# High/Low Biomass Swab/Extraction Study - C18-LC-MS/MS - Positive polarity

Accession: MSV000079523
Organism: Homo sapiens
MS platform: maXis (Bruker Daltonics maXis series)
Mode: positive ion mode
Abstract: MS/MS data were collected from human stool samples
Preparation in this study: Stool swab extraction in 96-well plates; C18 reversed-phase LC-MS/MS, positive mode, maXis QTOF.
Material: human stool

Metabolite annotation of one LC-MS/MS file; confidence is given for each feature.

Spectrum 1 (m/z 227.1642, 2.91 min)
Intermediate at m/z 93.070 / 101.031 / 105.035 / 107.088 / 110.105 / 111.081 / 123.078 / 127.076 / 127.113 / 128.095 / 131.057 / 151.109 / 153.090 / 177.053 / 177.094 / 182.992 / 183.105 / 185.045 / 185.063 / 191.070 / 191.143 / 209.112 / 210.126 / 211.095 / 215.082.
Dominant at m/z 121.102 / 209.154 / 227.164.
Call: The ion is C13H23O3+. Confidence 0.95.

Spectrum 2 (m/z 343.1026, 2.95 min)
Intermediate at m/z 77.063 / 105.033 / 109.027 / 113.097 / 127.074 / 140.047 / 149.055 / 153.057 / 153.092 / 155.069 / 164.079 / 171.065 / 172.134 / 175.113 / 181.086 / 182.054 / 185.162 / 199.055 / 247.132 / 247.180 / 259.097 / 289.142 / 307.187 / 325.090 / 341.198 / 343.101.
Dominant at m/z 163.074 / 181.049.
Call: The ion is C15H19O9+. Confidence 0.99.

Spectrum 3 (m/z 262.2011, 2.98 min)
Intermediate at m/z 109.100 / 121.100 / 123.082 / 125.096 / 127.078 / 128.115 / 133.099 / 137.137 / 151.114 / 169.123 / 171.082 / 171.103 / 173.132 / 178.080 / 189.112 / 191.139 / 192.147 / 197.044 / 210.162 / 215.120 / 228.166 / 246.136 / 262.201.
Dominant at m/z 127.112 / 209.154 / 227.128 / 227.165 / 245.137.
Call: Likely formula C13H24O4 ([M+NH4]+, ion C13H28NO4+). Confidence 0.95.

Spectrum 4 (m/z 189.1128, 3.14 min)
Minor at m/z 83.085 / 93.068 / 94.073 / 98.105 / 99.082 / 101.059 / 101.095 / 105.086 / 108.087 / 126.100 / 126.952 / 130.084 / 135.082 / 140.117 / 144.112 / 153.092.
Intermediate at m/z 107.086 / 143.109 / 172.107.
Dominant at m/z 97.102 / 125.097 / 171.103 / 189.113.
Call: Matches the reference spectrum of Azelaic acid. Formula C9H16O4, ion [M+H]+, structure O=C(O)CCCCCCCC(=O)O. Stereochemistry is not determined.

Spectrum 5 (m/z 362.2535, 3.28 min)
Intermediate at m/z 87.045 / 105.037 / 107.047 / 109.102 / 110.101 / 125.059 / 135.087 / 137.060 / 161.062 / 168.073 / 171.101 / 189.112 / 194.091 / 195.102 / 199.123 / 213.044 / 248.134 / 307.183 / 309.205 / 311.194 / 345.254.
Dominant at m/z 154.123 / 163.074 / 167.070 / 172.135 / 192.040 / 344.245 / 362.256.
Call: Formula only (level 4): C18H35NO6, [M+H]+.

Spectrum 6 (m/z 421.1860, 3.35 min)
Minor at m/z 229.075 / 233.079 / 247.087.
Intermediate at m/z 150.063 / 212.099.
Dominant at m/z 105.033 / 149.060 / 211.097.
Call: The ion is C22H29O8+. Confidence 1.00.

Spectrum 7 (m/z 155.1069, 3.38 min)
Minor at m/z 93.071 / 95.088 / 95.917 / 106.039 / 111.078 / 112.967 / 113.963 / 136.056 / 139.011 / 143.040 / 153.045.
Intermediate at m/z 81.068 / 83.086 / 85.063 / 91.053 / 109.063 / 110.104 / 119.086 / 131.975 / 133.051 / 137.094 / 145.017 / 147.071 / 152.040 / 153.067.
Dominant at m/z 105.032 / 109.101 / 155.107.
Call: The ion is C9H15O2+. Confidence 0.99.

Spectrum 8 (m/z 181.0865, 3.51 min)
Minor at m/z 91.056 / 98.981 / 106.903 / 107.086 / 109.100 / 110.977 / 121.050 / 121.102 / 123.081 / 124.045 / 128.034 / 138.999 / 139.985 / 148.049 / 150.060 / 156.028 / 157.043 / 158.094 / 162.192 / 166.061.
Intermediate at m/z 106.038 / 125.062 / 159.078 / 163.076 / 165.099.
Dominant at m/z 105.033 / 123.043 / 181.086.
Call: Likely formula C10H12O3 ([M+H]+, ion C10H13O3+). Confidence 0.97.
Structure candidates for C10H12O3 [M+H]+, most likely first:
- 2-hydroxypropyl benzoate, CC(O)COC(=O)c1ccccc1 (0.38)
- not listed (0.62)

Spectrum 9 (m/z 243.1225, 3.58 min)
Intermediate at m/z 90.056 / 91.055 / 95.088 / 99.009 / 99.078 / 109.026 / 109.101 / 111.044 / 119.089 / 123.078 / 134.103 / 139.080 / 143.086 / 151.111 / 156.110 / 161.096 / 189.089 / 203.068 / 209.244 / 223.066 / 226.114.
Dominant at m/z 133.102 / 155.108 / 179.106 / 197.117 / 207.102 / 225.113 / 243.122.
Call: The ion is C12H19O5+. Confidence 0.96.

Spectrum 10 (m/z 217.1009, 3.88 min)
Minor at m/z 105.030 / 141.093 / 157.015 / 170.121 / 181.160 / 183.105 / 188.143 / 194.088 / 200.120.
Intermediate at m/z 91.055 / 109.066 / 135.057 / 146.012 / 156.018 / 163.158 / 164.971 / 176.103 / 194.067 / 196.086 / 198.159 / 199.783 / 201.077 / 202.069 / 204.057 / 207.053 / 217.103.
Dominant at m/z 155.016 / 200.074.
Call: Likely formula C9H13NO2S ([M+NH4]+, ion C9H17N2O2S+). Confidence 0.93.
Structure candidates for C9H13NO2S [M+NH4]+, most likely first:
- N1,N1,4-trimethylbenzene-1-sulfonamide, Cc1ccc(S(=O)(=O)N(C)C)cc1 (0.10)
- Ethyl tosylamide, CCNS(=O)(=O)c1ccc(C)cc1 (0.04)
- not listed (0.86)

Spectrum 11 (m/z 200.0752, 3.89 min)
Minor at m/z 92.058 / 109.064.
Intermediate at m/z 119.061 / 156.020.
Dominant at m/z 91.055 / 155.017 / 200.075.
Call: The ion is C9H14NO2S+. Confidence 1.00.

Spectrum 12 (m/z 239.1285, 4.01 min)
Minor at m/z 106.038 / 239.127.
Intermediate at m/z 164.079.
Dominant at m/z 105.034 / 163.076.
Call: Likely formula C13H18O4 ([M+H]+, ion C13H19O4+). Confidence 1.00.
Structure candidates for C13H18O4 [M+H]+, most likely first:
- 1-(2-hydroxypropoxy)propan-2-yl benzoate, CC(O)COCC(C)OC(=O)c1ccccc1 (0.19)
- 1-(1-hydroxypropan-2-yloxy)propan-2-yl benzoate, CC(CO)OCC(C)OC(=O)c1ccccc1 (0.09)
- 2-(2-hydroxypropoxy)propyl benzoate, CC(O)COC(C)COC(=O)c1ccccc1 (0.08)
- 3-(3-hydroxypropoxy)propyl benzoate, O=C(OCCCOCCCO)c1ccccc1 (0.06)
- 2-(1-hydroxypropan-2-yloxy)propyl benzoate, CC(CO)OC(C)COC(=O)c1ccccc1 (0.04)
- not listed (0.54)

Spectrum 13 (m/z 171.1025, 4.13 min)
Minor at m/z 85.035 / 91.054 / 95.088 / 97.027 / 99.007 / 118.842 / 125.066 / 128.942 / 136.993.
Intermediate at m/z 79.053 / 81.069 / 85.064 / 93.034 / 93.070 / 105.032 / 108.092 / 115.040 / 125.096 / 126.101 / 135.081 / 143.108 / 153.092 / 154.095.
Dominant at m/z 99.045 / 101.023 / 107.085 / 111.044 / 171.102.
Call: The ion is C9H15O3+. Confidence 1.00.

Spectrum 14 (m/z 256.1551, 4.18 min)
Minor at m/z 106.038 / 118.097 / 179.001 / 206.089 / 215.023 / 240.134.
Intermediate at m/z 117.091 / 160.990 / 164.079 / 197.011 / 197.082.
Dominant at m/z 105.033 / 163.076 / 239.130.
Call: Likely formula C13H18O4 ([M+NH4]+, ion C13H22NO4+). Confidence 0.99.
Structure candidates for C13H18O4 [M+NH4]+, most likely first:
- 1-(2-hydroxypropoxy)propan-2-yl benzoate, CC(O)COCC(C)OC(=O)c1ccccc1 (0.28)
- 1-(1-hydroxypropan-2-yloxy)propan-2-yl benzoate, CC(CO)OCC(C)OC(=O)c1ccccc1 (0.09)
- 2-(2-hydroxypropoxy)propyl benzoate, CC(O)COC(C)COC(=O)c1ccccc1 (0.07)
- 2-(1-hydroxypropan-2-yloxy)propyl benzoate, CC(CO)OC(C)COC(=O)c1ccccc1 (0.03)
- not listed (0.53)

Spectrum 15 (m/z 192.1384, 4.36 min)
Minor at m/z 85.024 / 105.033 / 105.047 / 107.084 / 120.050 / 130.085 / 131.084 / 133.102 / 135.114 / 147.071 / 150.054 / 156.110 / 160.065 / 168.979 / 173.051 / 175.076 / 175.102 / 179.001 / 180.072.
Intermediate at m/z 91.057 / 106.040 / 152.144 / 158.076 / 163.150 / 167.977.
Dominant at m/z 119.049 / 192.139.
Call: Likely formula C12H17NO ([M+H]+, ion C12H18NO+). Likely class: Benzene and substituted derivatives. Confidence 0.93.
Structure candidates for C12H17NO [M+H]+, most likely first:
- DEET, CCN(CC)C(=O)c1cccc(C)c1 (0.24)
- N,N-diethyl-4-methylbenzamide, CCN(CC)C(=O)c1ccc(C)cc1 (0.09)
- not listed (0.67)

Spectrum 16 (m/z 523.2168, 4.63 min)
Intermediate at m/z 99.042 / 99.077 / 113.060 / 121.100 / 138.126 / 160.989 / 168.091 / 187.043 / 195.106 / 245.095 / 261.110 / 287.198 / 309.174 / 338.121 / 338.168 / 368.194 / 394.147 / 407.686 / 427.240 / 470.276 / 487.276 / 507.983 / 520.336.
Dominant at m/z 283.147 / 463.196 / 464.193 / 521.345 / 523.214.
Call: Unassigned.

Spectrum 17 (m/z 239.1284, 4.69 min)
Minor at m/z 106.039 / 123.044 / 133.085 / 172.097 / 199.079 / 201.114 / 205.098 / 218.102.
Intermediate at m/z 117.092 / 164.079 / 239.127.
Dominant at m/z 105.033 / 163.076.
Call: Likely formula C13H18O4 ([M+H]+, ion C13H19O4+). Confidence 0.96.
Structure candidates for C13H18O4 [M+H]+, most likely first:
- 1-(2-hydroxypropoxy)propan-2-yl benzoate, CC(O)COCC(C)OC(=O)c1ccccc1 (0.30)
- 3-(3-hydroxypropoxy)propyl benzoate, O=C(OCCCOCCCO)c1ccccc1 (0.12)
- 2-(2-hydroxypropoxy)propyl benzoate, CC(O)COC(C)COC(=O)c1ccccc1 (0.06)
- 1-(1-hydroxypropan-2-yloxy)propan-2-yl benzoate, CC(CO)OCC(C)OC(=O)c1ccccc1 (0.06)
- 2-(1-hydroxypropan-2-yloxy)propyl benzoate, CC(CO)OC(C)COC(=O)c1ccccc1 (0.03)
- not listed (0.43)

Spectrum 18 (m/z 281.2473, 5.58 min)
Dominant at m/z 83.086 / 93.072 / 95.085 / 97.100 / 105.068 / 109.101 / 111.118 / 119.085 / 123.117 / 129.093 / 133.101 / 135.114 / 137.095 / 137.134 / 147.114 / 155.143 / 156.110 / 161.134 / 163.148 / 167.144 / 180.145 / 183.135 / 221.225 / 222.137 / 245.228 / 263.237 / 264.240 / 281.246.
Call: The ion is C18H33O2+. Confidence 1.00.

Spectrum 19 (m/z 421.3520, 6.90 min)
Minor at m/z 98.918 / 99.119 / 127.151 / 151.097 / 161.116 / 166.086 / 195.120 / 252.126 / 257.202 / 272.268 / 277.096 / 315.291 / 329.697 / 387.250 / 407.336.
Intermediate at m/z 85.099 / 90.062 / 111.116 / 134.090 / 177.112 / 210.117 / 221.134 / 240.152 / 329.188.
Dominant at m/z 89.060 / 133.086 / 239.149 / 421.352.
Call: The ion is C23H49O6+. Possibly formed in the source. Confidence 0.99.

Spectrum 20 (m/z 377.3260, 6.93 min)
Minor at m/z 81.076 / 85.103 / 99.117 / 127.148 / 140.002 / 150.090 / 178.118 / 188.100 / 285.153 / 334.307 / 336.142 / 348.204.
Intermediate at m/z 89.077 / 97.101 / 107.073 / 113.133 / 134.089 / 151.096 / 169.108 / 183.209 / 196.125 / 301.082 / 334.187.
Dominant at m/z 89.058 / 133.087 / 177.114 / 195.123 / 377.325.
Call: Likely formula C21H44O5 ([M+H]+, ion C21H45O5+). Confidence 0.94.
Structure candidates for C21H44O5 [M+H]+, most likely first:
- 2-[2-[2-(2-tridecoxyethoxy)ethoxy]ethoxy]ethanol, CCCCCCCCCCCCCOCCOCCOCCOCCO (0.43)
- 2-[2-[2-[2-(11-methyldodecoxy)ethoxy]ethoxy]ethoxy]ethanol, CC(C)CCCCCCCCCCOCCOCCOCCOCCO (0.05)
- not listed (0.52)

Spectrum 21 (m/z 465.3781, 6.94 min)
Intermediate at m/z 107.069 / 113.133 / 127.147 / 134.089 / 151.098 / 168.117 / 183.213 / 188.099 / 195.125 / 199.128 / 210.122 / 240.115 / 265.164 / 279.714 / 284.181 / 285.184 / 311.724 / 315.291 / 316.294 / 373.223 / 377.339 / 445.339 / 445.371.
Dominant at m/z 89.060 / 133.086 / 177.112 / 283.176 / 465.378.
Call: Likely formula C25H52O7 ([M+H]+, ion C25H53O7+). Confidence 0.92.
Structure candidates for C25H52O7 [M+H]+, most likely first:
- CCCCCCCCCCCCCOCCOCCOCCOCCOCCOCCO (0.33)
- CC(C)CCCCCCCCCCOCCOCCOCCOCCOCCOCCO (0.13)
- not listed (0.54)

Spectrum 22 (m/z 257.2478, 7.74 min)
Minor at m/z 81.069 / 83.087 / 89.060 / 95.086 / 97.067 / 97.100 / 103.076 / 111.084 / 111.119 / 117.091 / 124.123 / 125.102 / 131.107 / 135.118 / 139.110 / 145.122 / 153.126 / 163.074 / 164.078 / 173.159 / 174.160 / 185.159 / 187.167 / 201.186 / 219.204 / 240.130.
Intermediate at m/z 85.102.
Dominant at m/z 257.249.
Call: Likely formula C16H32O2 ([M+H]+, ion C16H33O2+). Likely class: Fatty Acyls. Confidence 1.00.
Structure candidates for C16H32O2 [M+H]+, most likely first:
- Palmitic acid, CCCCCCCCCCCCCCCC(=O)O (0.29)
- Methyl pentadecanoate, CCCCCCCCCCCCCCC(=O)OC (0.07)
- not listed (0.64)
